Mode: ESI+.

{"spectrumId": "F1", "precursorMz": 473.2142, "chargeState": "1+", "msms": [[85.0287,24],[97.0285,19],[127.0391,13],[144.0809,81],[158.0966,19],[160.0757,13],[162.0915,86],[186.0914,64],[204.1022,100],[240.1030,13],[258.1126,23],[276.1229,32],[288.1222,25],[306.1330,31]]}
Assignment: Ion C21H33N2O10+, likely [M+NH4]+ of C21H29NO10; structure open. Elutes at 138 s.
Peak formulas, by exact mass: 85.0287 C4H5O2+; 97.0285 C5H5O2+; 127.0391 C6H7O3+; 144.0809 C10H10N+; 158.0966 C11H12N+; 160.0757 C10H10NO+; 162.0915 C10H12NO+; 186.0914 C12H12NO+; 204.1022 C12H14NO2+; 240.1030 C15H14NO2+; 258.1126 C15H16NO3+; 276.1229 C15H18NO4+; 306.1330 C16H20NO5+

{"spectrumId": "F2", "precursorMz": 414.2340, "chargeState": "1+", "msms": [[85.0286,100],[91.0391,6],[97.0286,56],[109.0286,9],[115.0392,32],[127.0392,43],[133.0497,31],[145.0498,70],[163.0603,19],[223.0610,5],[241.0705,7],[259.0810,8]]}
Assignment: Ion C17H36NO10+, likely [M+NH4]+ of C17H32O10; structure open. Likely class: Fatty Acyls. Elutes at 141 s.
Candidates for C17H32O10 [M+NH4]+, with the chance of each: hexyl 6-O-pentopyranosylhexopyranoside, CCCCCCOC1OC(COC2OCC(O)C(O)C2O)C(O)C(O)C1O (42%); 1-Hexanol arabinosylglucoside, CCCCCCOC1OC(COC2OC(CO)C(O)C2O)C(O)C(O)C1O (9%); not listed (49%)
Peak formulas, by exact mass: 85.0286 C4H5O2+; 91.0391 C3H7O3+; 97.0286 C5H5O2+; 109.0286 C6H5O2+; 115.0392 C5H7O3+; 127.0392 C6H7O3+; 133.0497 C5H9O4+; 145.0498 C6H9O4+; 163.0603 C6H11O5+; 223.0610 C11H11O5+

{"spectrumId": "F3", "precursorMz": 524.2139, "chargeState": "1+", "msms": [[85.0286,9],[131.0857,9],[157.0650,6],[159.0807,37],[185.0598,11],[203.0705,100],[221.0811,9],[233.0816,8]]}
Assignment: Ion C25H34NO11+, likely [M+NH4]+ of C25H30O11; structure open. Elutes at 146 s.
Peak formulas, by exact mass: 85.0286 C4H5O2+; 131.0857 C10H11+; 157.0650 C11H9O+; 159.0807 C11H11O+; 185.0598 C12H9O2+; 203.0705 C12H11O3+; 221.0811 C12H13O4+; 233.0816 C13H13O4+

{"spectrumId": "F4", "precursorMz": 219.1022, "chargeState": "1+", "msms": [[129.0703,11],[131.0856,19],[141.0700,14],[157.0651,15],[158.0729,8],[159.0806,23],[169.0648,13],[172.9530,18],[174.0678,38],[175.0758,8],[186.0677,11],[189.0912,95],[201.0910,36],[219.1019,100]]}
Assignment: The ion is C13H15O3+. Elutes at 147 s.
Peak formulas, by exact mass: 129.0703 C10H9+; 131.0856 C10H11+; 141.0700 C11H9+; 157.0651 C11H9O+; 159.0806 C11H11O+; 169.0648 C12H9O+; 174.0678 C11H10O2+•; 175.0758 C11H11O2+; 186.0677 C12H10O2+•; 189.0912 C12H13O2+; 201.0910 C13H13O2+; 219.1019 C13H15O3+ precursor

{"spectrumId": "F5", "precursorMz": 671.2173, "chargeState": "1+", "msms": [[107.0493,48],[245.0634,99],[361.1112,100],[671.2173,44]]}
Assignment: Ion C28H40NaO17+, likely [M+Na]+ of C28H40O17; structure open. Elutes at 152 s.
Peak formulas, by exact mass: 107.0493 C7H7O+; 245.0634 C8H14NaO7+; 361.1112 C13H22NaO10+; 671.2173 C28H40NaO17+ precursor

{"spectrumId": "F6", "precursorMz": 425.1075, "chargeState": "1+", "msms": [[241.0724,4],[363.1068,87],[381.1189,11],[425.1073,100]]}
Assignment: Unknown. Elutes at 152 s.

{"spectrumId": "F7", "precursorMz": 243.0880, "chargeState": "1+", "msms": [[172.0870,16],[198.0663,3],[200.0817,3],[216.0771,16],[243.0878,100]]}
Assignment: [M+H]+ of C12H10N4O2: lumichrome, Cc1cc2nc3[nH]c(=O)[nH]c(=O)c3nc2cc1C. Elutes at 164 s.
Candidates for C12H10N4O2 [M+H]+, with the chance of each: lumichrome, Cc1cc2nc3[nH]c(=O)[nH]c(=O)c3nc2cc1C (95%); not listed (5%)
Peak formulas, by exact mass: 172.0870 C10H10N3+; 198.0663 C11H8N3O+; 200.0817 C11H10N3O+; 216.0771 C11H10N3O2+; 243.0878 C12H11N4O2+ precursor

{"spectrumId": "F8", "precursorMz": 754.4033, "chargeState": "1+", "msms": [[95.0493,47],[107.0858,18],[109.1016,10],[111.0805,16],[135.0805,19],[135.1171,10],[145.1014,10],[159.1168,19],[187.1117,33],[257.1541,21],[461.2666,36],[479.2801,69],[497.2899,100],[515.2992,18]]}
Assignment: Ion C38H60NO14+, likely [M+NH4]+ of C38H56O14; structure open. Elutes at 170 s.
Candidates for C38H56O14 [M+NH4]+, with the chance of each: CC(=O)OC(C)(C)C=CC(=O)C(C)(O)C1C(O)CC2(C)C3C(O)C=C4C(CC(OC5OC(CO)C(O)C(O)C5O)C(=O)C4(C)C)C3(C)C(=O)CC12C (in silico) (7%); CC(=O)OC(C)(C)C=CC(=O)C(C)(O)C1C(O)CC2(C)C3CC=C4C(CC(OC5OC(CO)C(O)C(O)C5O)C(=O)C4(C)C)C3(CO)C(=O)CC12C (3%); not listed (90%)
Peak formulas, by exact mass: 95.0493 C6H7O+; 107.0858 C8H11+; 109.1016 C8H13+; 111.0805 C7H11O+; 135.0805 C9H11O+; 135.1171 C10H15+; 145.1014 C11H13+; 159.1168 C12H15+; 187.1117 C13H15O+; 257.1541 C17H21O2+; 497.2899 C30H41O6+; 515.2992 C30H43O7+

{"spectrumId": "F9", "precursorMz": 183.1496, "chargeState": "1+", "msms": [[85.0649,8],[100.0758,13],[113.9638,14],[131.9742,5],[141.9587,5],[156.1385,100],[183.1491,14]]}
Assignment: Ion C10H19N2O+, likely [M+H]+ of C10H18N2O; structure open. Elutes at 171 s.
Peak formulas, by exact mass: 85.0649 C5H9O+; 100.0758 C5H10NO+; 156.1385 C9H18NO+; 183.1491 C10H19N2O+ precursor

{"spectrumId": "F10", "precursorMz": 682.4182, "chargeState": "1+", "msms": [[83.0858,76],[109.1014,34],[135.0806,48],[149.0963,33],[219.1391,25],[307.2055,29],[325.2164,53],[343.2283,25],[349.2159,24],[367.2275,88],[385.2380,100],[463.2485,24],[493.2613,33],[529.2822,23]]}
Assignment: Ion C36H60NO11+, likely [M+NH4]+ of C36H56O11; structure open. Elutes at 173 s.
Peak formulas, by exact mass: 83.0858 C6H11+; 109.1014 C8H13+; 135.0806 C9H11O+; 149.0963 C10H13O+; 219.1391 C14H19O2+; 307.2055 C22H27O+; 325.2164 C22H29O2+; 343.2283 C22H31O3+; 349.2159 C24H29O2+; 367.2275 C24H31O3+; 385.2380 C24H33O4+

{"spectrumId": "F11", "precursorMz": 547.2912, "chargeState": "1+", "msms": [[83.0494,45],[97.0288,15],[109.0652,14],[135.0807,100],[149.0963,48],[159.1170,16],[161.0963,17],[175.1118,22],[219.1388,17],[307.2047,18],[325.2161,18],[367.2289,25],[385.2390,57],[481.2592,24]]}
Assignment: The ion is C30H43O9+. Likely class: Steroids and steroid derivatives. Elutes at 174 s.
Peak formulas, by exact mass: 83.0494 C5H7O+; 97.0288 C5H5O2+; 109.0652 C7H9O+; 135.0807 C9H11O+; 149.0963 C10H13O+; 159.1170 C12H15+; 161.0963 C11H13O+; 175.1118 C12H15O+; 219.1388 C14H19O2+; 325.2161 C22H29O2+; 385.2390 C24H33O4+; 481.2592 C29H37O6+

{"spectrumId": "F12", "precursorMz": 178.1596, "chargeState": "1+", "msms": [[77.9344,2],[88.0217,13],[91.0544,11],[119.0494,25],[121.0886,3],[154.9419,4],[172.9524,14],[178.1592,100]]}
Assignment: Unassigned. Elutes at 179 s.

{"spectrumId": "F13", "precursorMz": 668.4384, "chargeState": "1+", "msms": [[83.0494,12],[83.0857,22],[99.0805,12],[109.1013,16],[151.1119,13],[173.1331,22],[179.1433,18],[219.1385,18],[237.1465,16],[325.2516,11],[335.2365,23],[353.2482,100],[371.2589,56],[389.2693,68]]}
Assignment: Ion C36H62NO10+, likely [M+NH4]+ of C36H58O10; structure open. Likely class: Steroids and steroid derivatives. Elutes at 180 s.
Peak formulas, by exact mass: 83.0494 C5H7O+; 83.0857 C6H11+; 99.0805 C6H11O+; 109.1013 C8H13+; 151.1119 C10H15O+; 173.1331 C13H17+; 179.1433 C12H19O+; 219.1385 C14H19O2+; 335.2365 C24H31O+; 353.2482 C24H33O2+; 371.2589 C24H35O3+; 389.2693 C24H37O4+

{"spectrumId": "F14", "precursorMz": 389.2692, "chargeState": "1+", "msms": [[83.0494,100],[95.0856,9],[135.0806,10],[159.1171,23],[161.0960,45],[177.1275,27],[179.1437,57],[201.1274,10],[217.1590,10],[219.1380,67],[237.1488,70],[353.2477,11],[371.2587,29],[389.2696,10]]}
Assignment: The ion is C24H37O4+. Elutes at 181 s.
Peak formulas, by exact mass: 83.0494 C5H7O+; 95.0856 C7H11+; 135.0806 C9H11O+; 159.1171 C12H15+; 161.0960 C11H13O+; 177.1275 C12H17O+; 179.1437 C12H19O+; 201.1274 C14H17O+; 217.1590 C15H21O+; 219.1380 C14H19O2+; 237.1488 C14H21O3+; 353.2477 C24H33O2+; 371.2587 C24H35O3+; 389.2696 C24H37O4+ precursor

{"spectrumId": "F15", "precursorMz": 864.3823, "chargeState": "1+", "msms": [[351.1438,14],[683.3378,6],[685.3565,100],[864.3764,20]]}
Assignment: No confident match or formula. Elutes at 182 s.

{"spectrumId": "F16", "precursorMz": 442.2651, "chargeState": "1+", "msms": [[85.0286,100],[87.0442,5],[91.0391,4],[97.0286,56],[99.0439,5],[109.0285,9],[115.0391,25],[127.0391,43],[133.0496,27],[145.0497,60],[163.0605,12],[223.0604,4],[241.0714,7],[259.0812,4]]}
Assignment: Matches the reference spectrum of 2-octoxy-6-[[(2S,3R,4S,5R)-3,4,5-trihydroxyoxan-2-yl]oxymethyl]oxane-3,4,5-triol. Formula C19H36O10, ion [M+NH4]+, structure CCCCCCCCOC1OC(COC2OCC(O)C(O)C2O)C(O)C(O)C1O. A positional isomer or stereoisomer could give the same spectrum. Elutes at 183 s.
Peak formulas, by exact mass: 85.0286 C4H5O2+; 87.0442 C4H7O2+; 91.0391 C3H7O3+; 97.0286 C5H5O2+; 99.0439 C5H7O2+; 109.0285 C6H5O2+; 115.0391 C5H7O3+; 127.0391 C6H7O3+; 133.0496 C5H9O4+; 145.0497 C6H9O4+; 163.0605 C6H11O5+; 223.0604 C11H11O5+; 241.0714 C11H13O6+

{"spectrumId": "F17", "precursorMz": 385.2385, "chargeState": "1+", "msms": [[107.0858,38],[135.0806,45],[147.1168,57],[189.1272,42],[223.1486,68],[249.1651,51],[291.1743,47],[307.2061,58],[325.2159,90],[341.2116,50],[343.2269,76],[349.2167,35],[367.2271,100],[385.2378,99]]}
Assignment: The ion is C24H33O4+. Possibly formed in the source. Elutes at 192 s.
Peak formulas, by exact mass: 107.0858 C8H11+; 135.0806 C9H11O+; 147.1168 C11H15+; 189.1272 C13H17O+; 223.1486 C17H19+; 291.1743 C21H23O+; 307.2061 C22H27O+; 325.2159 C22H29O2+; 341.2116 C22H29O3+; 343.2269 C22H31O3+; 349.2167 C24H29O2+; 367.2271 C24H31O3+; 385.2378 C24H33O4+ precursor

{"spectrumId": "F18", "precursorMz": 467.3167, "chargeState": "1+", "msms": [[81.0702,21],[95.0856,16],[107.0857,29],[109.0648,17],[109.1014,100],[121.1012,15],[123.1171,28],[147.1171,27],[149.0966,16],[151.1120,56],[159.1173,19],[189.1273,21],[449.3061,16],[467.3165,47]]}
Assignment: The ion is C30H43O4+. Possibly formed in the source. Elutes at 194 s.
Peak formulas, by exact mass: 81.0702 C6H9+; 95.0856 C7H11+; 107.0857 C8H11+; 109.0648 C7H9O+; 109.1014 C8H13+; 121.1012 C9H13+; 123.1171 C9H15+; 147.1171 C11H15+; 149.0966 C10H13O+; 151.1120 C10H15O+; 159.1173 C12H15+; 189.1273 C13H17O+; 449.3061 C30H41O3+; 467.3165 C30H43O4+ precursor

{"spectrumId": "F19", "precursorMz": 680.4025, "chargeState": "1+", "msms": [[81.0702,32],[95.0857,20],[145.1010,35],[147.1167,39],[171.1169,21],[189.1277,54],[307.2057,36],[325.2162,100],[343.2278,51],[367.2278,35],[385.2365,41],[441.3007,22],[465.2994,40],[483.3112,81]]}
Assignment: Ion C36H58NO11+, likely [M+NH4]+ of C36H54O11; structure open. Likely class: Steroids and steroid derivatives. Elutes at 197 s.
Peak formulas, by exact mass: 81.0702 C6H9+; 95.0857 C7H11+; 145.1010 C11H13+; 147.1167 C11H15+; 171.1169 C13H15+; 189.1277 C13H17O+; 307.2057 C22H27O+; 325.2162 C22H29O2+; 343.2278 C22H31O3+; 367.2278 C24H31O3+; 385.2365 C24H33O4+; 441.3007 C28H41O4+; 483.3112 C30H43O5+

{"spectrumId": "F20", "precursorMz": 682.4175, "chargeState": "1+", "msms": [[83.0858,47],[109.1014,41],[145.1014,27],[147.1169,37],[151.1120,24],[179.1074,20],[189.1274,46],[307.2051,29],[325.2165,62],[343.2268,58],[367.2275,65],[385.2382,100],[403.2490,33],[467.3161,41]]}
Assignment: Ion C36H60NO11+, likely [M+NH4]+ of C36H56O11; structure open. Likely class: Steroids and steroid derivatives. Elutes at 201 s.
Peak formulas, by exact mass: 83.0858 C6H11+; 109.1014 C8H13+; 145.1014 C11H13+; 147.1169 C11H15+; 151.1120 C10H15O+; 179.1074 C11H15O2+; 189.1274 C13H17O+; 307.2051 C22H27O+; 325.2165 C22H29O2+; 343.2268 C22H31O3+; 367.2275 C24H31O3+; 385.2382 C24H33O4+; 403.2490 C24H35O5+

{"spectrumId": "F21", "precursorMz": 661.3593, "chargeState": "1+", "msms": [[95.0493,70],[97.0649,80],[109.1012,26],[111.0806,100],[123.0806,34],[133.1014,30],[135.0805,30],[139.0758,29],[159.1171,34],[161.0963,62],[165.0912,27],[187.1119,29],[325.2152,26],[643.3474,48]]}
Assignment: Level 3: related to the [M+H-H2O]+ ion of 3-Epi-Isocucurbitacin D, CC(C)(O)C=CC(=O)C(C)(O)C1C(O)CC2(C)C3CC=C4C(CC(=O)C(O)C4(C)C)C3(C)C(=O)CC12C, with +C6H10O5 (+162.0528 Da). That gives C36H53O11+. Treat the relationship as a lead only. Elutes at 207 s.
Peak formulas, by exact mass: 95.0493 C6H7O+; 97.0649 C6H9O+; 109.1012 C8H13+; 111.0806 C7H11O+; 123.0806 C8H11O+; 133.1014 C10H13+; 135.0805 C9H11O+; 139.0758 C8H11O2+; 159.1171 C12H15+; 161.0963 C11H13O+; 165.0912 C10H13O2+; 187.1119 C13H15O+; 643.3474 C36H51O10+

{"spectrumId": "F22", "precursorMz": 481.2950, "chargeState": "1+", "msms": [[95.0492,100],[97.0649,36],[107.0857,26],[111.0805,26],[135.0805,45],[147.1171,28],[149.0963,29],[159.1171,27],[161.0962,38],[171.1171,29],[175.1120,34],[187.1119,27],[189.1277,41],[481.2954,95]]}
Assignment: The ion is C30H41O5+. Likely class: Steroids and steroid derivatives. Elutes at 207 s.
Peak formulas, by exact mass: 95.0492 C6H7O+; 97.0649 C6H9O+; 107.0857 C8H11+; 111.0805 C7H11O+; 135.0805 C9H11O+; 147.1171 C11H15+; 149.0963 C10H13O+; 159.1171 C12H15+; 161.0962 C11H13O+; 171.1171 C13H15+; 175.1120 C12H15O+; 187.1119 C13H15O+; 189.1277 C13H17O+; 481.2954 C30H41O5+ precursor

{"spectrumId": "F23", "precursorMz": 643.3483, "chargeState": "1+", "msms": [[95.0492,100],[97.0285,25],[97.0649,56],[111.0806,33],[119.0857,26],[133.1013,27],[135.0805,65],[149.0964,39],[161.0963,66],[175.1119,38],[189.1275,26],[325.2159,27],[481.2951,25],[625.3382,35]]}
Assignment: The ion is C36H51O10+. Likely class: Steroids and steroid derivatives. May be an in-source fragment of F21. Elutes at 208 s.
Peak formulas, by exact mass: 95.0492 C6H7O+; 97.0285 C5H5O2+; 97.0649 C6H9O+; 111.0806 C7H11O+; 119.0857 C9H11+; 133.1013 C10H13+; 135.0805 C9H11O+; 149.0964 C10H13O+; 161.0963 C11H13O+; 175.1119 C12H15O+; 189.1275 C13H17O+; 325.2159 C22H29O2+; 481.2951 C30H41O5+; 625.3382 C36H49O9+

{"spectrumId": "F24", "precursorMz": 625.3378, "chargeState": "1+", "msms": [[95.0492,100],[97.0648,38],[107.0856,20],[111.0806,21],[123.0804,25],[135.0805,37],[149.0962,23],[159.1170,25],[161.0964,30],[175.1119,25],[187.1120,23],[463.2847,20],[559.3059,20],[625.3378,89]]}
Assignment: The ion is C36H49O9+. Elutes at 208 s.
Peak formulas, by exact mass: 95.0492 C6H7O+; 97.0648 C6H9O+; 107.0856 C8H11+; 111.0806 C7H11O+; 123.0804 C8H11O+; 135.0805 C9H11O+; 149.0962 C10H13O+; 159.1170 C12H15+; 161.0964 C11H13O+; 175.1119 C12H15O+; 187.1120 C13H15O+; 463.2847 C30H39O4+; 559.3059 C35H43O6+; 625.3378 C36H49O9+ precursor

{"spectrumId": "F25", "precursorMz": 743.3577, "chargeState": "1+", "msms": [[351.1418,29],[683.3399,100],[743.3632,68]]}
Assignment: Unassigned. Elutes at 220 s.

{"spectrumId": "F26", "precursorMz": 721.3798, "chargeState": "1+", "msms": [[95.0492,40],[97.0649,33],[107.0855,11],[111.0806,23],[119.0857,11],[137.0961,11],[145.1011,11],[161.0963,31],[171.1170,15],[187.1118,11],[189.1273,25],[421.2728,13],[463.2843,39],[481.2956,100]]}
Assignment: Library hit: Cucurbitacin B 2-O-beta-D-glucoside; C38H56O13; [M+H]+; OC1C(CO)OC(OC2CC3C(=CCC4C3(C)C(=O)CC3(C)C(C(C)(O)C(=O)C=CC(C)(C)OC(C)=O)C(O)CC43C)C(C)(C)C2=O)C(O)C1O. Isomers are not excluded. Class: Lipids and lipid-like molecules > Steroids and steroid derivatives. Elutes at 221 s.
Peak formulas, by exact mass: 95.0492 C6H7O+; 97.0649 C6H9O+; 107.0855 C8H11+; 111.0806 C7H11O+; 119.0857 C9H11+; 137.0961 C9H13O+; 145.1011 C11H13+; 161.0963 C11H13O+; 171.1170 C13H15+; 187.1118 C13H15O+; 189.1273 C13H17O+; 421.2728 C28H37O3+; 463.2843 C30H39O4+; 481.2956 C30H41O5+

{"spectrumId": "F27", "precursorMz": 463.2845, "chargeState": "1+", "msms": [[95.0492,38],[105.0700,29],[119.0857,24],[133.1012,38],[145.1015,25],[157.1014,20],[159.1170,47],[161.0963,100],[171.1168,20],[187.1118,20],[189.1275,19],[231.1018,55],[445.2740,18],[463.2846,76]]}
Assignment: The ion is C30H39O4+. Possibly formed in the source. Co-elutes with F26, which gives this ion as a fragment: possibly formed in the source. Elutes at 221 s.
Peak formulas, by exact mass: 95.0492 C6H7O+; 105.0700 C8H9+; 119.0857 C9H11+; 133.1012 C10H13+; 145.1015 C11H13+; 157.1014 C12H13+; 159.1170 C12H15+; 161.0963 C11H13O+; 171.1168 C13H15+; 187.1118 C13H15O+; 189.1275 C13H17O+; 231.1018 C14H15O3+; 445.2740 C30H37O3+; 463.2846 C30H39O4+ precursor

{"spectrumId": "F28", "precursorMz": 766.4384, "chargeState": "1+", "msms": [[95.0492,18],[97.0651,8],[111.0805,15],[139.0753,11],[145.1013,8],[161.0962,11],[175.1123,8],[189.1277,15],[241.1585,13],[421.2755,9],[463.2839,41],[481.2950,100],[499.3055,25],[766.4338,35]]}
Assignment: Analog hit: Cucurbitacin B 2-O-beta-D-glucoside | CC(=O)OC(C)(C)C=CC(=O)C(C)(O)C1C(O)CC2(C)C3CC=C4C(CC(OC5OC(CO)C(O)C(O)C5O)C(=O)C4(C)C)C3(C)C(=O)CC12C | [M+NH4]+ | delta +28.0313 | +C2H4. So [M+NH4]+ of C40H60O13. The link is tentative. Elutes at 221 s.
Peak formulas, by exact mass: 95.0492 C6H7O+; 97.0651 C6H9O+; 111.0805 C7H11O+; 139.0753 C8H11O2+; 145.1013 C11H13+; 161.0962 C11H13O+; 175.1123 C12H15O+; 189.1277 C13H17O+; 241.1585 C17H21O+; 421.2755 C28H37O3+; 481.2950 C30H41O5+; 499.3055 C30H43O6+; 766.4338 C40H64NO13+ precursor

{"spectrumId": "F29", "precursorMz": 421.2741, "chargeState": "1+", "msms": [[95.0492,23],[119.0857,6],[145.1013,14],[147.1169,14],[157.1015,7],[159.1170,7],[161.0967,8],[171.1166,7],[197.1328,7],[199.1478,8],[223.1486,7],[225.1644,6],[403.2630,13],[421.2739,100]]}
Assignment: The ion is C28H37O3+. Elutes at 222 s.
Peak formulas, by exact mass: 95.0492 C6H7O+; 119.0857 C9H11+; 145.1013 C11H13+; 147.1169 C11H15+; 157.1015 C12H13+; 159.1170 C12H15+; 161.0967 C11H13O+; 171.1166 C13H15+; 197.1328 C15H17+; 199.1478 C15H19+; 223.1486 C17H19+; 225.1644 C17H21+; 403.2630 C28H35O2+; 421.2739 C28H37O3+ precursor

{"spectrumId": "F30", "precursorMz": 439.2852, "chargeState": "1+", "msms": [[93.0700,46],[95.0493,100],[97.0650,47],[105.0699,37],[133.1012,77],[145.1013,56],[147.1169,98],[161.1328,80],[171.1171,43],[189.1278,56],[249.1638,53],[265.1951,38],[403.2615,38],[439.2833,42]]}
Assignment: The ion is C28H39O4+. Likely class: Steroids and steroid derivatives. Elutes at 223 s.
Peak formulas, by exact mass: 93.0700 C7H9+; 95.0493 C6H7O+; 97.0650 C6H9O+; 105.0699 C8H9+; 133.1012 C10H13+; 145.1013 C11H13+; 147.1169 C11H15+; 161.1328 C12H17+; 171.1171 C13H15+; 189.1278 C13H17O+; 249.1638 C19H21+; 265.1951 C20H25+; 439.2833 C28H39O4+ precursor

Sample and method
Source: Cucumis melo
MS platform: Q Exactive
Preparation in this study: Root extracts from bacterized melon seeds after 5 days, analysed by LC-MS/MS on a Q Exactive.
Treatment: uninoculated control
Setting: root position: extremo
Material: seed root
Time: 5 days
Dataset: Bacterized roots 3
